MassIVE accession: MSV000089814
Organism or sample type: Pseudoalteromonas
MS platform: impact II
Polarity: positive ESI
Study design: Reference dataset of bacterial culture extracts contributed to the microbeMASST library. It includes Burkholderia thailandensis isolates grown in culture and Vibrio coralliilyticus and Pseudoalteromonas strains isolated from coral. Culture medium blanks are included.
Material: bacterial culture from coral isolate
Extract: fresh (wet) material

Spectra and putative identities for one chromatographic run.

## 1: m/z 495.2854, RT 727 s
81.0699 61 C6H9+
91.0544 77 C7H7+
93.0700 65 C7H9+
94.0652 67 C6H8N+
105.0698 64 C8H9+
107.0491 538 C7H7O+
107.0853 53 C8H11+
109.1011 199 C8H13+
121.1010 86 C9H13+
122.0600 168 C7H8NO+
123.0439 60 C7H7O2+
123.1169 152 C9H15+
131.0492 81 C9H7O+
131.0853 52 C10H11+
133.0644 59 C9H9O+
139.0867 86 C7H11N2O+
140.0705 93 C7H10NO2+
143.0854 54 C11H11+
145.0645 250 C10H9O+
145.1006 47 C11H13+
157.0646 57 C11H9O+
157.0998 47
159.0807 182 C11H11O+
165.0661 158 C8H9N2O2+
166.0496 173 C8H8NO3+
173.0960 94 C12H13O+
183.0766 175 C8H11N2O3+
184.0604 59 C8H10NO4+
229.1585 266 C16H21O+
251.1803 54 C19H23+
279.1743 81 C20H23O+
293.1908 64 C21H25O+
459.2641 122 C29H35N2O3+ (2 H2O lost)
477.2748 999 C29H37N2O4+ (H2O lost)
478.2783 292
495.2849 661 C29H39N2O5+ (precursor)
Result: Composition C29H39N2O5+; not identified further. Confidence 1.00.

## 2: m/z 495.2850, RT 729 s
91.0545 88 C7H7+
93.0699 55 C7H9+
105.0698 63 C8H9+
107.0490 620 C7H7O+
109.1012 213 C8H13+
117.0695 45 C9H9+
121.0645 49 C8H9O+
121.1011 88 C9H13+
122.0601 112 C7H8NO+
123.0440 66 C7H7O2+
123.1166 150 C9H15+
131.0488 81 C9H7O+
131.0856 49 C10H11+
133.0642 63 C9H9O+
139.0865 72 C7H11N2O+
140.0702 84 C7H10NO2+
141.0704 53 C11H9+
145.0645 285 C10H9O+
157.0647 58 C11H9O+
157.0993 51
159.0803 203 C11H11O+
164.0336 52 C8H6NO3+
165.0655 166 C8H9N2O2+
166.0495 172 C8H8NO3+
173.0957 85 C12H13O+
183.0767 179 C8H11N2O3+
184.0609 52 C8H10NO4+
187.1115 48 C13H15O+
229.1586 258 C16H21O+
251.1796 49 C19H23+
279.1747 87 C20H23O+
293.1905 62 C21H25O+
459.2648 113 C29H35N2O3+ (2 H2O lost)
477.2747 999 C29H37N2O4+ (H2O lost)
478.2784 279
495.2853 545 C29H39N2O5+ (precursor)
Result: Composition C29H39N2O5+; not identified further. Confidence 1.00.

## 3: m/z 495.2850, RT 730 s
81.0695 45 C6H9+
91.0541 88 C7H7+
93.0695 53 C7H9+
105.0695 49 C8H9+
107.0489 608 C7H7O+
109.1009 190 C8H13+
117.0694 44 C9H9+
121.0648 44 C8H9O+
121.1008 83 C9H13+
122.0600 82 C7H8NO+
123.0437 48 C7H7O2+
123.1165 146 C9H15+
131.0487 79 C9H7O+
131.0852 45 C10H11+
133.0644 61 C9H9O+
139.0863 64 C7H11N2O+
140.0704 71 C7H10NO2+
143.0853 46 C11H11+
145.0644 296 C10H9O+
157.0641 60 C11H9O+
159.0801 197 C11H11O+
164.0340 44 C8H6NO3+
165.0654 169 C8H9N2O2+
166.0497 155 C8H8NO3+
173.0956 98 C12H13O+
183.0768 178 C8H11N2O3+
214.0863 49 C13H12NO2+
229.1585 268 C16H21O+
230.1623 46
251.1786 48 C19H23+
279.1737 86 C20H23O+
293.1895 61 C21H25O+
459.2633 108 C29H35N2O3+ (2 H2O lost)
477.2737 999 C29H37N2O4+ (H2O lost)
478.2768 293
495.2839 439 C29H39N2O5+ (precursor)
Result: Composition C29H39N2O5+; not identified further. Confidence 1.00.

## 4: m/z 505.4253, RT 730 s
67.0541 33 C5H7+
79.0536 23 C6H7+
81.0701 113 C6H9+
83.0848 47 C6H11+
93.0693 81 C7H9+
95.0853 155 C7H11+
97.0642 29 C6H9O+
97.1010 33 C7H13+
105.0698 33 C8H9+
107.0858 69 C8H11+
109.1006 94 C8H13+
111.0798 21 C7H11O+
119.0851 53 C9H11+
121.1004 100 C9H13+
123.1164 42 C9H15+
125.0969 18 C8H13O+
131.0848 27 C10H11+
133.1007 41 C10H13+
135.1162 60 C10H15+
137.1318 25 C10H17+
145.1004 46 C11H13+
147.1163 36 C11H15+
149.0959 39 C10H13O+
149.1313 35
151.1483 19 C11H19+
159.1163 42 C12H15+
163.1122 29 C11H15O+
163.1482 22 C12H19+
171.1175 25 C13H15+
173.1313 19
195.1386 22 C12H19O2+
265.2158 18 C17H29O2+
279.2298 27
487.4133 30 C32H55O3+ (H2O lost)
503.3452 51
505.4241 999 C32H57O4+ (precursor)
Result: Composition C32H57O4+; not identified further. Confidence 0.99.

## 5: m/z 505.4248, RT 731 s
67.0538 44 C5H7+
69.0696 34 C5H9+
79.0543 53 C6H7+
81.0696 208 C6H9+
83.0854 73 C6H11+
91.0544 31 C7H7+
93.0694 76 C7H9+
95.0852 225 C7H11+
97.0648 27
97.1010 63 C7H13+
105.0704 39 C8H9+
107.0858 68 C8H11+
109.1008 89 C8H13+
119.0849 66 C9H11+
121.1009 94 C9H13+
123.1162 70 C9H15+
131.0855 43 C10H11+
133.1008 64 C10H13+
135.0794 22
135.1164 84 C10H15+
137.1324 25 C10H17+
138.0533 26
145.1017 43 C11H13+
147.1170 30 C11H15+
149.0957 46
149.1321 38 C11H17+
159.1170 42 C12H15+
161.0956 24
161.1316 33 C12H17+
163.1118 34
173.1336 27
195.1389 31
279.2307 26
487.4147 25
503.3448 52
505.4234 999 C32H57O4+ (precursor)
Result: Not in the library, but it fragments like Panaxatriol (CC1(C)CCCC(C)(C2CCC3(C)C2C(O)CC2C4(C)CCC(O)C(C)(C)C4C(O)CC23C)O1) offset by +28.0313 = +C2H4. 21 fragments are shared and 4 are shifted. That gives C32H56O4 ([M+H]+). The scaffold is a hypothesis.

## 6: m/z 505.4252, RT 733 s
67.0543 43 C5H7+
69.0695 36 C5H9+
79.0541 58 C6H7+
81.0698 198 C6H9+
83.0855 75 C6H11+
91.0541 29 C7H7+
93.0697 103 C7H9+
95.0857 220 C7H11+
97.0650 29 C6H9O+
97.1011 49 C7H13+
105.0705 32 C8H9+
107.0854 79 C8H11+
109.1012 107 C8H13+
119.0854 64 C9H11+
121.1010 107 C9H13+
123.1170 54 C9H15+
131.0856 48 C10H11+
133.1007 53 C10H13+
135.0809 28 C9H11O+
135.1172 88 C10H15+
137.1332 49 C10H17+
138.0529 35
145.1010 55 C11H13+
147.1170 36 C11H15+
149.0958 55 C10H13O+
149.1326 40 C11H17+
159.1170 43 C12H15+
161.1321 30 C12H17+
163.1120 42 C11H15O+
163.1484 27 C12H19+
175.1128 26
181.1246 31
279.2325 34 C18H31O2+
487.4157 31 C32H55O3+ (H2O lost)
503.3451 55
505.4243 999 C32H57O4+ (precursor)
Result: Composition C32H57O4+; not identified further. Confidence 0.99.

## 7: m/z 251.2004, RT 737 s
67.0550 97 C5H7+
79.0540 206 C6H7+
81.0695 343 C6H9+
83.0485 71 C5H7O+
83.0848 104 C6H11+
85.0653 65 C5H9O+
91.0541 137 C7H7+
93.0698 316 C7H9+
95.0852 404 C7H11+
97.1009 234 C7H13+
105.0688 88 C8H9+
107.0854 203 C8H11+
109.1004 274 C8H13+
111.0808 70 C7H11O+
111.1178 88
119.0863 116 C9H11+
121.1010 266 C9H13+
123.1166 155 C9H15+
125.0958 999 C8H13O+
126.0997 68
133.1007 106 C10H13+
135.1162 250 C10H15+
137.0946 65
137.1314 81 C10H17+
149.1323 78 C11H17+
151.1109 68 C10H15O+
153.1273 104 C10H17O+ (C6H10O lost)
161.1323 72 C12H17+ (C4H10O2 lost)
191.1789 55 C14H23+ (C2H4O2 lost)
205.1950 125 C15H25+ (CH2O2 lost)
215.1790 75 C16H23+ (2 H2O lost)
217.1947 179
223.2062 90 C15H27O+ (CO lost)
233.1897 146 C16H25O+ (H2O lost)
235.2053 162
251.2008 597 C16H27O2+ (precursor)
Result: Composition C16H27O2+; not identified further. Confidence 1.00.

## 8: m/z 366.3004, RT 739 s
67.0549 39 C5H7+
79.0543 41 C6H7+
81.0699 125 C6H9+
82.0651 120
86.0964 979 C5H12N+
87.1008 37
95.0853 126 C7H11+
109.1010 79 C8H13+
119.0851 37 C9H11+
128.0707 550
132.1017 999 C6H14NO2+
133.1038 88
135.1171 36 C10H15+
217.1942 77 C16H25+
235.2045 60 C16H27O+
320.2951 117 C21H38NO+ (CH2O2 lost)
366.3008 419 C22H40NO3+ (precursor)
Result: Level 3: C22H39NO3 | [M+H]+ | FA 16:2 amide of leucine or isomer. (N-acyl amide)

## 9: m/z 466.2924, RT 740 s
81.0701 57 C6H9+
83.0853 75 C6H11+
95.0855 75 C7H11+
116.0705 59 C5H10NO2+
172.9694 58
183.1492 708
184.1519 86
187.1244 57
216.0635 53 C5H15NO6P+
294.2789 170 C19H36NO+
296.2948 112 C19H38NO+
325.2740 999 C20H37O3+
326.2771 185
405.2398 71 C20H38O6P+ (C2H7NO lost)
448.2821 147 C22H43NO6P+ (H2O lost)
466.2931 441 C22H45NO7P+ (precursor)
Result: LPE 17:1, C22H44NO7P, [M+H]+; lysophosphatidylethanolamine by its class-specific fragments.

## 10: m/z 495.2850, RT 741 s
70.0651 64 C4H8N+
81.0696 75 C6H9+
91.0543 90 C7H7+
93.0693 78 C7H9+
105.0698 81 C8H9+
107.0490 650 C7H7O+
107.0850 65 C8H11+
109.1011 248 C8H13+
116.0704 85 C5H10NO2+
121.0642 72 C8H9O+
121.1013 120 C9H13+
122.0600 77 C7H8NO+
123.0438 85 C7H7O2+
123.1170 188 C9H15+
131.0493 84 C9H7O+
135.1165 67 C10H15+
139.0866 117 C7H11N2O+
140.0703 108 C7H10NO2+
145.0646 290 C10H9O+
147.1167 67 C11H15+
157.0647 67 C11H9O+
159.0802 216 C11H11O+
164.0344 61 C8H6NO3+
165.0659 233 C8H9N2O2+
166.0497 246 C8H8NO3+
173.0959 110 C12H13O+
183.0768 275 C8H11N2O3+
184.0604 78 C8H10NO4+
187.1107 64 C13H15O+
229.1586 286 C16H21O+
279.1739 92 C20H23O+
325.2739 143
459.2633 104 C29H35N2O3+ (2 H2O lost)
477.2739 999 C29H37N2O4+ (H2O lost)
478.2773 239
495.2842 744 C29H39N2O5+ (precursor)
Result: Likely formula C29H38N2O5 ([M+H]+, ion C29H39N2O5+). Confidence 0.92.
Chance of each structure for C29H38N2O5 [M+H]+: Ikarugamycin epoxide, CCC1C(C)CC2C3CC4C=CC(O)=C5C(=O)NC(CCCNC(=O)C=CCC4C3C3OC3C12)C5=O (22%); Xanthobaccin C, CCC1CC2CC3C4CC=CC(=O)NCCCC5NC(=O)C(=C5O)C(=O)C=CC4CC(=O)C3C2C1C (5%); something else (73%)

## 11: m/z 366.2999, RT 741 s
79.0541 36 C6H7+
81.0703 81 C6H9+
82.0650 191
86.0963 999 C5H12N+
87.0997 53
91.0546 23 C7H7+
93.0690 41 C7H9+
95.0855 119 C7H11+
109.1006 69 C8H13+
119.0858 30 C9H11+
121.1003 43 C9H13+
128.0704 611
132.1018 926 C6H14NO2+
133.1043 87
135.1164 28 C10H15+
147.1171 31 C11H15+
217.1951 87 C16H25+
235.2055 68 C16H27O+
320.2947 154 C21H38NO+ (CH2O2 lost)
366.3003 427 C22H40NO3+ (precursor)
Result: Tentative: FA 16:2 amide of leucine (C22H39NO3, [M+H]+). Double-bond position and branching are not determined. Class: N-acyl amide.

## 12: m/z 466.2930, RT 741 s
69.0705 34
81.0694 45 C6H9+
83.0853 62 C6H11+
95.0855 82 C7H11+
97.1012 50 C7H13+
98.9841 65 H4O4P+
109.1014 63 C8H13+
116.0703 46 C5H10NO2+
121.1016 62 C9H13+
135.1170 54 C10H15+
155.0101 45 C3H8O5P+
183.1491 225
216.0647 66
251.2353 39
294.2788 146 C19H36NO+
296.2943 215 C19H38NO+
325.2737 999 C20H37O3+
326.2770 197
405.2376 82
448.2815 178 C22H43NO6P+ (H2O lost)
466.2921 464 C22H45NO7P+ (precursor)
Result: Level 3: LPE 17:1 | C22H44NO7P | [M+H]+.

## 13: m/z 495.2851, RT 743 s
81.0699 64 C6H9+
91.0535 71 C7H7+
93.0699 55 C7H9+
105.0696 62 C8H9+
107.0489 519 C7H7O+
107.0848 71 C8H11+
109.1008 195 C8H13+
116.0704 84 C5H10NO2+
121.0648 59 C8H9O+
121.1014 86 C9H13+
122.0592 65 C7H8NO+
123.1164 148 C9H15+
131.0857 55 C10H11+
133.1009 51 C10H13+
139.0869 94 C7H11N2O+
140.0704 91 C7H10NO2+
141.0701 61 C11H9+
143.0855 55 C11H11+
145.0643 246 C10H9O+
147.1169 59 C11H15+
157.0645 70 C11H9O+
157.0993 55
159.0802 177 C11H11O+
165.0661 188 C8H9N2O2+
166.0497 165 C8H8NO3+
173.0955 77 C12H13O+
183.0762 254 C8H11N2O3+
184.0600 84 C8H10NO4+
229.1582 257 C16H21O+
251.1797 58 C19H23+
279.1736 81 C20H23O+
325.2724 118
459.2639 137 C29H35N2O3+ (2 H2O lost)
477.2738 999 C29H37N2O4+ (H2O lost)
478.2776 292
495.2844 868 C29H39N2O5+ (precursor)
Result: Likely formula C29H38N2O5 ([M+H]+, ion C29H39N2O5+). Confidence 0.93.
Chance of each structure for C29H38N2O5 [M+H]+: Ikarugamycin epoxide, CCC1C(C)CC2C3CC4C=CC(O)=C5C(=O)NC(CCCNC(=O)C=CCC4C3C3OC3C12)C5=O (13%); Xanthobaccin C, CCC1CC2CC3C4CC=CC(=O)NCCCC5NC(=O)C(=C5O)C(=O)C=CC4CC(=O)C3C2C1C (13%); something else (74%)

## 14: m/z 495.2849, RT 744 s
70.0649 54 C4H8N+
81.0699 56 C6H9+
91.0541 73 C7H7+
93.0697 64 C7H9+
105.0698 56 C8H9+
107.0489 458 C7H7O+
109.1012 158 C8H13+
116.0702 124 C5H10NO2+
121.1012 79 C9H13+
122.0601 63 C7H8NO+
123.0437 69 C7H7O2+
123.1166 135 C9H15+
131.0491 78 C9H7O+
131.0857 55 C10H11+
133.0643 68 C9H9O+
138.0556 50 C7H8NO2+
139.0863 118 C7H11N2O+
140.0708 101 C7H10NO2+
145.0646 250 C10H9O+
147.1164 62 C11H15+
157.0651 52 C11H9O+
159.0801 148 C11H11O+
165.0658 198 C8H9N2O2+
166.0500 163 C8H8NO3+
173.0964 67 C12H13O+
183.0768 236 C8H11N2O3+
184.0605 67 C8H10NO4+
229.1587 213 C16H21O+
230.0806 55 C13H12NO3+
251.1788 56 C19H23+
279.1745 74 C20H23O+
325.2750 102 C23H35N+•
459.2651 124 C29H35N2O3+ (2 H2O lost)
477.2744 999 C29H37N2O4+ (H2O lost)
478.2779 280
495.2849 955 C29H39N2O5+ (precursor)
Result: Likely formula C29H38N2O5 ([M+H]+, ion C29H39N2O5+). Confidence 0.92.
Chance of each structure for C29H38N2O5 [M+H]+: Ikarugamycin epoxide, CCC1C(C)CC2C3CC4C=CC(O)=C5C(=O)NC(CCCNC(=O)C=CCC4C3C3OC3C12)C5=O (22%); Xanthobaccin C, CCC1CC2CC3C4CC=CC(=O)NCCCC5NC(=O)C(=C5O)C(=O)C=CC4CC(=O)C3C2C1C (5%); something else (73%)

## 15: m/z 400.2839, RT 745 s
81.0694 65 C6H9+
91.0549 49 C7H7+
93.0698 51 C7H9+
95.0857 58 C7H11+
103.0539 45 C8H7+
109.1004 52 C8H13+
120.0808 999 C8H10N+
121.0845 85
166.0859 664 C9H12NO2+
167.0909 85
400.2841 139 C25H38NO3+ (precursor)
Result: Likely formula C25H37NO3 ([M+H]+, ion C25H38NO3+). Class: Carboxylic acids and derivatives. Confidence 0.95.

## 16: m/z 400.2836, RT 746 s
81.0691 55 C6H9+
95.0850 53 C7H11+
120.0807 999 C8H10N+
121.0836 64
166.0860 666 C9H12NO2+
217.1947 47 C16H25+
400.2845 114 C25H38NO3+ (precursor)
Result: Likely formula C25H37NO3 ([M+H]+, ion C25H38NO3+). Class: Carboxylic acids and derivatives. Confidence 0.95.

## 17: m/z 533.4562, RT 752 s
67.0540 59 C5H7+
69.0700 26 C5H9+
79.0539 29 C6H7+
81.0698 246 C6H9+
83.0855 72 C6H11+
91.0538 26 C7H7+
93.0698 54 C7H9+
95.0855 321 C7H11+
97.1008 66 C7H13+
105.0695 26 C8H9+
107.0856 54 C8H11+
109.1009 210 C8H13+
111.0801 23 C7H11O+
119.0852 31 C9H11+
121.1009 64 C9H13+
123.1167 131 C9H15+
131.0861 24 C10H11+
133.1013 36 C10H13+
135.1166 60 C10H15+
137.1323 79 C10H17+
145.1010 29 C11H13+
147.1168 29 C11H15+
149.1329 42 C11H17+
151.1480 41 C11H19+
159.1164 24 C12H15+
161.1321 25 C12H17+
165.1638 28 C12H21+
173.1324 25 C13H17+
179.1790 23 C13H23+
182.0492 35
265.2165 28 C17H29O2+
279.2319 36 C18H31O2+
293.2477 46 C19H33O2+
307.2628 39 C20H35O2+
363.3254 24 C24H43O2+
533.4558 999 C34H61O4+ (precursor)
Result: Best ion formula, uncertain: C34H61O4+. Confidence 0.58.

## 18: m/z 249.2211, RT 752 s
67.0542 99 C5H7+
79.0543 175 C6H7+
81.0698 341 C6H9+
83.0852 71 C6H11+
91.0537 183 C7H7+
93.0700 179 C7H9+
95.0853 377 C7H11+
105.0697 147 C8H9+
107.0855 149 C8H11+
109.0643 57 C7H9O+
109.1016 248 C8H13+
119.0853 155 C9H11+
121.1006 128 C9H13+
123.1170 102 C9H15+
125.0965 85 C8H13O+
133.1012 154 C10H13+
135.1165 121 C10H15+
137.1328 67 C10H17+
147.1163 91 C11H15+
149.1325 78 C11H17+
151.1480 100 C11H19+ (C6H10O lost)
161.1326 107 C12H17+ (C5H12O lost)
163.1470 72 C12H19+ (C5H10O lost)
165.1645 61 C12H21+ (C5H8O lost)
175.1480 64 C13H19+ (C4H10O lost)
205.1956 55 C15H25+ (C2H4O lost)
231.2103 559 C17H27+ (H2O lost)
232.2150 82
249.2210 999 C17H29O+ (precursor)
Result: Composition C17H29O+; not identified further. Confidence 1.00.
